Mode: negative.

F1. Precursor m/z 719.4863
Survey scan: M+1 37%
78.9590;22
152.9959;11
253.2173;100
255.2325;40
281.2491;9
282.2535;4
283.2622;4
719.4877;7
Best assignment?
[M-H]- of PG 16:0_16:1, C38H73O10P (rule-based lipid annotation). Chain lengths come from the fragments; sn-positions and double-bond positions are open. Retention 2.2 min. CE 77.
Assigned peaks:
719.4877 C38H72O10P- (precursor)
281.2491 C18H33O2-
255.2325 C16H31O2-
253.2173 C16H29O2-
152.9959 C3H6O5P-
78.9590 O3P-

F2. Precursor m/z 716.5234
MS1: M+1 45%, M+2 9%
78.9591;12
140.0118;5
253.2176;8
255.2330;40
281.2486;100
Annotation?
Lipid: PE 16:0_18:1 (C39H76NO8P, [M-H]-). Double-bond positions are not determined. Retention 2.2 min. CE 77.
Assigned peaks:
281.2486 C18H33O2-
255.2330 C16H31O2-
253.2176 C16H29O2-
140.0118 C2H7NO4P-
78.9591 O3P-

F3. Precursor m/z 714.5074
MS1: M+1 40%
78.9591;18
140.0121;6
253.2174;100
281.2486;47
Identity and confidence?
PE 16:1_18:1, C39H74NO8P, [M-H]-; phosphatidylethanolamine by its class-specific fragments. Retention 2.2 min. CE 77.
Assigned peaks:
281.2486 C18H33O2-
253.2174 C16H29O2-
140.0121 C2H7NO4P-
78.9591 O3P-

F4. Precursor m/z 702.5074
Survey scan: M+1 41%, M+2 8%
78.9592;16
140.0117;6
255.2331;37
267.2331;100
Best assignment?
phosphatidylethanolamine; PE 16:0_17:1; C38H74NO8P; [M-H]-. Chain lengths come from the fragments; sn-positions and double-bond positions are open. Retention 2.2 min. CE 77.
Assigned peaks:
267.2331 C17H31O2-
255.2331 C16H31O2-
140.0117 C2H7NO4P-
78.9592 O3P-

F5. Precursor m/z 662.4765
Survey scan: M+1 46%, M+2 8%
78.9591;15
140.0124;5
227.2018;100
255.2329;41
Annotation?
Level 3: PE 14:0_16:0 | C35H70NO8P | [M-H]-. Retention 2.2 min. CE 77.
Assigned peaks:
255.2329 C16H31O2-
227.2018 C14H27O2-
140.0124 C2H7NO4P-
78.9591 O3P-

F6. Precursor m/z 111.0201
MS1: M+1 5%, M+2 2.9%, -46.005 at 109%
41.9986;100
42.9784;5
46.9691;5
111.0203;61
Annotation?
The ion is C4H3N2O2-. Retention 2.2 min. CE 77.
Assigned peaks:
111.0203 C4H3N2O2- (precursor)
41.9986 CNO- (loss of C3H3NO)

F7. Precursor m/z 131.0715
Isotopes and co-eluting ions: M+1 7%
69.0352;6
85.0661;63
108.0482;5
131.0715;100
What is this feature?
The ion is C6H11O3-. Retention 2.2 min. CE 77.
Assigned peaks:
131.0715 C6H11O3- (precursor)
85.0661 C5H9O- (loss of CH2O2)
69.0352 C4H5O- (loss of C2H6O2)

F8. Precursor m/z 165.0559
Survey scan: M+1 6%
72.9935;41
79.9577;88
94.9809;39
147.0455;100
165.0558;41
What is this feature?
The ion is C9H9O3-. Retention 2.2 min. CE 77.
Assigned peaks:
165.0558 C9H9O3- (precursor)
147.0455 C9H7O2- (loss of H2O)
72.9935 C2HO3- (loss of C7H8)

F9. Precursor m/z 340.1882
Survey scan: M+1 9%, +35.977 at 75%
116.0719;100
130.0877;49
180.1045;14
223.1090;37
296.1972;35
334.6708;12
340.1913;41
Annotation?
The ion is C16H26N3O5-. Retention 2.2 min. CE 77.
Assigned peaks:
340.1913 C16H26N3O5- (precursor)
296.1972 C15H26N3O3- (loss of CO2)
223.1090 C11H15N2O3- (loss of C5H11NO2)
130.0877 C6H12NO2-
116.0719 C5H10NO2-

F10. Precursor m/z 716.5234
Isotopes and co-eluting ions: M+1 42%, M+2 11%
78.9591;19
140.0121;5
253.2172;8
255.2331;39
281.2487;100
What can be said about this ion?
phosphatidylethanolamine; PE 16:0_18:1; C39H76NO8P; [M-H]-. Retention 2.2 min. CE 77.
Assigned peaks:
281.2487 C18H33O2-
255.2331 C16H31O2-
253.2172 C16H29O2-
140.0121 C2H7NO4P-
78.9591 O3P-

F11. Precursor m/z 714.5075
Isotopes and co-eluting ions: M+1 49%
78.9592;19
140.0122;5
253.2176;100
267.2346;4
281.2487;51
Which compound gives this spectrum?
[M-H]- of PE 16:1_18:1, C39H74NO8P (rule-based lipid annotation). Double-bond positions are not determined. Retention 2.2 min. CE 77.
Assigned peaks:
281.2487 C18H33O2-
253.2176 C16H29O2-
140.0122 C2H7NO4P-
78.9592 O3P-

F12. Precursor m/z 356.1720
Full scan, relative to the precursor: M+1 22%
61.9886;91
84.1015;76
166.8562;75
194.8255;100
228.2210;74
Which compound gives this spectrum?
No confident match or formula. Retention 2.2 min. CE 77.

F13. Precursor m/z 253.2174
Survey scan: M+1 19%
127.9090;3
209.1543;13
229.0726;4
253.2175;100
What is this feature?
The ion is C16H29O2-. Possibly formed in the source. Retention 2.2 min. CE 77.
Assigned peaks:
253.2175 C16H29O2- (precursor)
209.1543 C13H21O2- (loss of C3H8)

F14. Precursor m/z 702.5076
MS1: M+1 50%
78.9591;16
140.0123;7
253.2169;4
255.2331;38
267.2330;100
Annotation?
[M-H]- of PE 16:0_17:1, C38H74NO8P (rule-based lipid annotation). Double-bond positions are not determined. Retention 2.2 min. CE 77.
Assigned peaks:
267.2330 C17H31O2-
255.2331 C16H31O2-
253.2169 C16H29O2-
140.0123 C2H7NO4P-
78.9591 O3P-

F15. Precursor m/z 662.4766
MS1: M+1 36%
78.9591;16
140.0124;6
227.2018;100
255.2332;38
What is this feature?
Level 3: PE 14:0_16:0 | C35H70NO8P | [M-H]-. Retention 2.2 min. CE 77.
Assigned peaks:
255.2332 C16H31O2-
227.2018 C14H27O2-
140.0124 C2H7NO4P-
78.9591 O3P-

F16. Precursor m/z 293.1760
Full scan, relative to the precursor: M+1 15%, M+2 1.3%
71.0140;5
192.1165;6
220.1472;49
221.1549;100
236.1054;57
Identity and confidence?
Not annotated. Retention 2.3 min. CE 77.

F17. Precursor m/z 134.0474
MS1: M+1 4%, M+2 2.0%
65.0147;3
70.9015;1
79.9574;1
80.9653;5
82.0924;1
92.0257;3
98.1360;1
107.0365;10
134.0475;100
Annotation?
Best structure, with high confidence: Adenine, Nc1nc[nH]c2ncnc1-2 (C5H5N5, [M-H]-). Retention 2.3 min. CE 77.
Structure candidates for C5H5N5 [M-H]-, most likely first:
Adenine, Nc1nc[nH]c2ncnc1-2: 0.90
none of these: 0.10
Assigned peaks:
134.0475 C5H4N5- (precursor)
107.0365 C4H3N4- (loss of HCN)
92.0257 C4H2N3- (loss of CH2N2)
65.0147 C3HN2- (loss of C2H3N3)

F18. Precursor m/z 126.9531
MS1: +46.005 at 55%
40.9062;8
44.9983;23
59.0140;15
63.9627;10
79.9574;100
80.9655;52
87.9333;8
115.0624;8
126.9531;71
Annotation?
CH3O3S2-; most likely CH4O3S2 as [M-H]-. No structure assigned. Retention 2.3 min. CE 77.
Structure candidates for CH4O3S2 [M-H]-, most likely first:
sulfanylmethanesulfonic acid, O=S(=O)(O)CS: 0.38
sulfosulfanylmethane, CSS(=O)(=O)O: 0.37
none of these: 0.25
Assigned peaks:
126.9531 CH3O3S2- (precursor)
80.9655 HO3S- (loss of CH2S)
44.9983 CHO2- (loss of H2OS2)

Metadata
MS platform: Thermo Orbitrap Exploris 240
Preparation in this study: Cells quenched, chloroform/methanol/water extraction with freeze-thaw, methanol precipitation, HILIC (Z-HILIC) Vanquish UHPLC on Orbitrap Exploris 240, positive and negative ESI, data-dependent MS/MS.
Run type: pooled QC
Sample: material: Bacterial cells
Dataset: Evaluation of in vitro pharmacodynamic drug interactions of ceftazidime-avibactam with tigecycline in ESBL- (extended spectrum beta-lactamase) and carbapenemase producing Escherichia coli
